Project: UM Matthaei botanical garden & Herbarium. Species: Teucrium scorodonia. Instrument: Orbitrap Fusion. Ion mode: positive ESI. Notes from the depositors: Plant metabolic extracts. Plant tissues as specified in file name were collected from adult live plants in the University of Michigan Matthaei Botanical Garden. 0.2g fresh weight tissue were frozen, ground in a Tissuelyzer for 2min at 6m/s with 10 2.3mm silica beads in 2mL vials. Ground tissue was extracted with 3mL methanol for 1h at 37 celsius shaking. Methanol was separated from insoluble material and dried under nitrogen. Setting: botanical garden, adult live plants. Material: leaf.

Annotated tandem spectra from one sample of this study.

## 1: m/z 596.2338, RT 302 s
peakList = [(147.0439, 1000, "C9H7O2+"), (165.0546, 110, "C9H9O3+"), (291.0859, 102, "C15H15O6+"), (309.0964, 155, "C15H17O7+")]
Interpretation: Likely formula C28H34O13 ([M+NH4]+, ion C28H38NO13+). Likely class: Cinnamic acids and derivatives. (p = 0.99)

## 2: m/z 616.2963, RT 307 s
peakList = [(85.0290, 60, "C4H5O2+"), (93.0701, 164, "C7H9+"), (97.0288, 1000, "C5H5O2+"), (107.0858, 111, "C8H11+"), (119.0857, 490, "C9H11+"), (121.0649, 83, "C8H9O+"), (121.1014, 494, "C9H13+"), (123.0444, 74, "C7H7O2+"), (145.1013, 73, "C11H13+"), (149.0601, 102, "C9H9O2+"), (149.0961, 278, "C10H13O+"), (151.0751, 92, "C9H11O2+"), (163.0750, 99, "C10H11O2+"), (164.0833, 82), (165.0909, 60, "C10H13O2+"), (167.1065, 125, "C10H15O2+"), (171.0806, 60, "C12H11O+"), (171.1163, 96, "C13H15+"), (189.0905, 266, "C12H13O2+"), (189.1270, 85, "C13H17O+"), (191.1061, 69, "C12H15O2+"), (199.1109, 196), (203.1061, 117, "C13H15O2+"), (217.0860, 89, "C13H13O3+"), (217.1220, 660, "C14H17O2+"), (227.1063, 217, "C15H15O2+"), (233.1174, 62, "C14H17O3+"), (245.1171, 881, "C15H17O3+"), (253.1435, 59, "C14H21O4+"), (263.1274, 493, "C15H19O4+"), (269.1530, 60, "C18H21O2+"), (281.1380, 459, "C15H21O5+"), (287.1635, 151, "C18H23O3+"), (299.1479, 81), (419.2080, 104, "C23H31O7+"), (425.1813, 70, "C21H29O9+")]
Interpretation: Likely formula C29H42O13 ([M+NH4]+, ion C29H46NO13+). (p = 0.97)

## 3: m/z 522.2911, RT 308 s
peakList = [(69.0706, 29), (71.0498, 172, "C4H7O+"), (81.0704, 334, "C6H9+"), (83.0860, 42, "C6H11+"), (85.0289, 103, "C4H5O2+"), (87.0080, 31), (93.0703, 79, "C7H9+"), (95.0859, 159, "C7H11+"), (97.0287, 32), (99.0809, 54, "C6H11O+"), (105.0185, 206, "C3H5O4+"), (105.0701, 216, "C8H9+"), (107.0857, 153, "C8H11+"), (109.1014, 270, "C8H13+"), (119.0856, 641, "C9H11+"), (121.1013, 65, "C9H13+"), (123.1169, 209, "C9H15+"), (125.0961, 47, "C8H13O+"), (127.0388, 116), (127.1118, 326, "C8H15O+"), (133.1012, 365, "C10H13+"), (135.1168, 1000, "C10H15+"), (137.1325, 49, "C10H17+"), (143.1066, 155, "C8H15O2+"), (145.0495, 74, "C6H9O4+"), (147.1168, 237, "C11H15+"), (149.1324, 76, "C11H17+"), (153.1274, 140, "C10H17O+"), (161.1323, 193, "C12H17+"), (163.1478, 56, "C12H19+"), (175.1481, 43, "C13H19+"), (177.1639, 32), (203.1793, 973, "C15H23+"), (221.1899, 789, "C15H25O+"), (231.0497, 76, "C9H11O7+"), (249.0599, 54, "C9H13O8+")]
Interpretation: Likely formula C24H40O11 ([M+NH4]+, ion C24H44NO11+). (p = 0.95)

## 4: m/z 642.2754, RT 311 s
peakList = [(81.0704, 48, "C6H9+"), (93.0702, 172, "C7H9+"), (97.0287, 1000, "C5H5O2+"), (107.0856, 88, "C8H11+"), (119.0857, 432, "C9H11+"), (121.1013, 390, "C9H13+"), (123.0442, 62, "C7H7O2+"), (125.0597, 41, "C7H9O2+"), (135.0806, 53, "C9H11O+"), (145.1012, 47, "C11H13+"), (147.0439, 143, "C9H7O2+"), (149.0596, 82, "C9H9O2+"), (149.0959, 233, "C10H13O+"), (151.0757, 57, "C9H11O2+"), (157.1011, 42, "C12H13+"), (159.1169, 71, "C12H15+"), (161.0599, 44, "C10H9O2+"), (161.0959, 42, "C11H13O+"), (163.0751, 102, "C10H11O2+"), (163.1118, 42, "C11H15O+"), (164.0833, 78), (167.1064, 63, "C10H15O2+"), (171.1163, 82, "C13H15+"), (189.0909, 248, "C12H13O2+"), (189.1270, 103, "C13H17O+"), (191.1068, 51, "C12H15O2+"), (199.1116, 195, "C14H15O+"), (203.1067, 93, "C13H15O2+"), (217.1220, 578, "C14H17O2+"), (227.1065, 155, "C15H15O2+"), (245.1171, 703, "C15H17O3+"), (255.0650, 41, "C15H11O4+"), (263.1275, 377, "C15H19O4+"), (281.1381, 346, "C15H21O5+"), (391.1522, 48), (427.1745, 99)]
Interpretation: Likely formula C30H40O14 ([M+NH4]+, ion C30H44NO14+). (p = 0.97)

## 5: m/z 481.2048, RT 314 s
peakList = [(175.1484, 18), (197.1172, 36, "C11H17O3+"), (198.1205, 37), (227.0524, 12), (233.1509, 25, "C13H22NaO2+"), (245.0636, 27, "C8H14NaO7+"), (271.0422, 19), (275.1611, 11), (289.0526, 327, "C9H14NaO9+"), (377.1926, 13), (395.2036, 123, "C19H32NaO7+"), (419.2036, 70, "C21H32NaO7+"), (437.2143, 481, "C21H34NaO8+"), (463.1931, 225, "C22H32NaO9+"), (481.2038, 1000, "precursor")]
Interpretation: Likely formula C22H34O10 ([M+Na]+, ion C22H34NaO10+). (p = 0.98).
Structure candidates for C22H34O10 [M+Na]+, most likely first: CC1=CC(O)CC(C)(C)C1C=CC(C)OC1OC(COC(=O)CC(=O)O)C(O)C(O)C1O (in silico), p=0.10; CC1=C(C=CC(C)O)C(C)(C)CC(OC2OC(COC(=O)CC(=O)O)C(O)C(O)C2O)C1 (in silico), p=0.04; not listed, p=0.86

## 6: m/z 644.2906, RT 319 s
peakList = [(81.0704, 158, "C6H9+"), (93.0704, 23), (95.0858, 33), (97.0288, 896, "C5H5O2+"), (99.0809, 41, "C6H11O+"), (113.0233, 47, "C5H5O3+"), (113.0964, 30), (115.0391, 226, "C5H7O3+"), (123.1169, 734, "C9H15+"), (139.0753, 27), (141.1270, 27), (147.0440, 84, "C9H7O2+"), (151.1117, 119, "C10H15O+"), (165.0546, 57, "C9H9O3+"), (169.1222, 327, "C10H17O2+"), (173.1326, 25), (187.1328, 178, "C10H19O3+"), (195.0652, 21), (201.1272, 132, "C14H17O+"), (219.1377, 102, "C14H19O2+"), (229.1230, 24), (237.1483, 95, "C14H21O3+"), (243.0655, 22), (247.1326, 77, "C15H19O3+"), (265.1432, 243, "C15H21O4+"), (283.1540, 38), (301.1643, 1000, "C15H25O6+"), (445.2059, 58, "C21H33O10+")]
Interpretation: Likely formula C30H42O14 ([M+NH4]+, ion C30H46NO14+). (p = 0.98)

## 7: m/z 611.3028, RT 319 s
peakList = [(103.9485, 14), (147.0439, 123, "C9H7O2+"), (148.0472, 49), (177.0539, 15), (214.7959, 14), (233.1481, 13), (243.0473, 56, "C8H12NaO7+"), (245.0628, 51, "C8H14NaO7+"), (245.8162, 14), (287.0369, 281, "C9H12NaO9+"), (289.0528, 598, "C9H14NaO9+"), (315.0426, 14), (325.9644, 18), (327.2270, 27), (329.2441, 31, "C20H34NaO2+"), (345.1729, 23), (345.2396, 412, "C20H34NaO3+"), (347.2556, 354, "C20H36NaO3+"), (347.2980, 16), (363.2507, 148, "C20H36NaO4+"), (525.3053, 81, "C26H46NaO9+"), (549.3036, 101, "C28H46NaO9+"), (567.3137, 215, "C28H48NaO10+"), (593.2926, 295, "C29H46NaO11+"), (611.3029, 1000, "precursor")]
Interpretation: Likely formula C29H48O12 ([M+Na]+, ion C29H48NaO12+). (p = 0.96)

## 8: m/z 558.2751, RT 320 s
peakList = [(69.0342, 61, "C4H5O+"), (81.0340, 39), (85.0289, 511, "C4H5O2+"), (87.0082, 106, "C3H3O3+"), (97.0288, 201, "C5H5O2+"), (99.0445, 54, "C5H7O2+"), (105.0185, 1000, "C3H5O4+"), (109.0287, 263, "C6H5O2+"), (127.0390, 905), (145.0495, 534, "C6H9O4+"), (147.0287, 28), (159.0289, 100, "C6H7O5+"), (189.0395, 53, "C7H9O6+"), (213.0393, 116, "C9H9O6+"), (231.0498, 392, "C9H11O7+"), (249.0602, 158, "C9H13O8+"), (253.0703, 41, "C12H13O6+"), (271.0796, 26), (393.1016, 25)]
Interpretation: Likely formula C23H40O14 ([M+NH4]+, ion C23H44NO14+). (p = 0.98)

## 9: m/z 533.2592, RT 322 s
peakList = [(61.0292, 21), (69.0341, 50, "C4H5O+"), (81.0340, 21), (85.0289, 546, "C4H5O2+"), (87.0445, 23), (91.0394, 40, "C3H7O3+"), (97.0288, 137, "C5H5O2+"), (97.0651, 22), (99.0446, 36), (109.0286, 39), (123.0807, 36), (127.0390, 230), (133.1007, 25), (135.0805, 111, "C9H11O+"), (135.1164, 27), (145.0495, 473, "C6H9O4+"), (163.0601, 56, "C6H11O5+"), (165.1273, 200, "C11H17O+"), (171.0648, 24), (175.1479, 48, "C13H19+"), (189.0759, 39), (191.1429, 1000, "C13H19O+"), (193.1586, 157, "C13H21O+"), (207.1381, 38), (209.1535, 173, "C13H21O2+"), (353.1965, 33), (371.2056, 99, "C19H31O7+"), (533.2589, 307, "precursor")]
Interpretation: Ion formula C25H41O12+; adduct and structure open. (p = 0.98)

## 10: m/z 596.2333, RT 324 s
peakList = [(85.0289, 52, "C4H5O2+"), (85.0653, 233, "C5H9O+"), (97.0288, 66, "C5H5O2+"), (109.0288, 36), (127.0390, 101), (131.0854, 45, "C10H11+"), (145.0495, 48, "C6H9O4+"), (145.1013, 20), (149.0961, 46, "C10H13O+"), (163.1118, 39), (167.1064, 69, "C10H15O2+"), (191.0337, 1000, "C10H7O4+"), (191.1064, 201, "C12H15O2+"), (209.0444, 40, "C10H9O5+"), (209.1171, 394, "C12H17O3+"), (227.1275, 704, "C12H19O4+"), (317.0655, 22), (335.0759, 135, "C16H15O8+"), (353.0862, 204, "C16H17O9+")]
Interpretation: Likely formula C28H34O13 ([M+NH4]+, ion C28H38NO13+). (p = 0.99)

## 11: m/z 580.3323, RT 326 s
peakList = [(57.0343, 135, "C3H5O+"), (67.0549, 134, "C5H7+"), (69.0706, 178, "C5H9+"), (71.0499, 206, "C4H7O+"), (79.0549, 119, "C6H7+"), (81.0342, 107, "C5H5O+"), (81.0704, 245, "C6H9+"), (93.0703, 246, "C7H9+"), (95.0858, 208, "C7H11+"), (97.0651, 928, "C6H9O+"), (107.0858, 147, "C8H11+"), (109.0651, 150, "C7H9O+"), (115.0755, 768, "C6H11O2+"), (119.0855, 130, "C9H11+"), (131.0855, 155, "C10H11+"), (133.1010, 148, "C10H13+"), (135.1168, 140, "C10H15+"), (145.1011, 116, "C11H13+"), (147.0439, 320, "C9H7O2+"), (149.0961, 130, "C10H13O+"), (149.1324, 211, "C11H17+"), (159.1171, 257, "C12H15+"), (177.1269, 184, "C12H17O+"), (195.1381, 142, "C12H19O2+"), (217.1581, 202, "C15H21O+"), (233.1544, 219, "C15H21O2+"), (245.1899, 108, "C17H25O+"), (255.1583, 137, "C14H23O4+"), (269.1743, 1000, "C15H25O4+"), (273.1847, 650, "C18H25O2+"), (291.1953, 299, "C18H27O3+"), (297.1683, 224), (307.1900, 122, "C18H27O4+"), (347.2208, 250), (365.2321, 608), (383.2423, 266, "C21H35O6+")]
Interpretation: Likely formula C27H46O12 ([M+NH4]+, ion C27H50NO12+). (p = 0.98)

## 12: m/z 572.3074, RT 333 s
peakList = [(57.0342, 29), (71.0499, 25), (75.0447, 75, "C3H7O2+"), (79.0549, 27), (81.0705, 48, "C6H9+"), (85.0289, 59, "C4H5O2+"), (85.0654, 105, "C5H9O+"), (93.0703, 335, "C7H9+"), (95.0862, 32), (97.0285, 38), (99.0444, 31), (105.0700, 29), (107.0857, 161, "C8H11+"), (111.0439, 25), (119.0855, 75, "C9H11+"), (121.1013, 1000, "C9H13+"), (125.0596, 31), (127.0390, 69), (131.0860, 54, "C10H11+"), (139.1119, 82, "C9H15O+"), (145.0494, 49, "C6H9O4+"), (145.1010, 37), (149.0962, 395, "C10H13O+"), (163.1118, 56, "C11H15O+"), (167.1066, 507, "C10H15O2+"), (191.1065, 105, "C12H15O2+"), (209.1170, 245, "C12H17O3+"), (227.1274, 252, "C12H19O4+"), (283.1536, 39), (293.1384, 81, "C16H21O5+"), (311.1487, 386, "C16H23O6+"), (329.1579, 29), (339.1946, 26), (357.2067, 25), (530.3470, 27), (572.3100, 26, "precursor")]
Interpretation: Likely formula C28H42O11 ([M+NH4]+, ion C28H46NO11+). (p = 0.99)
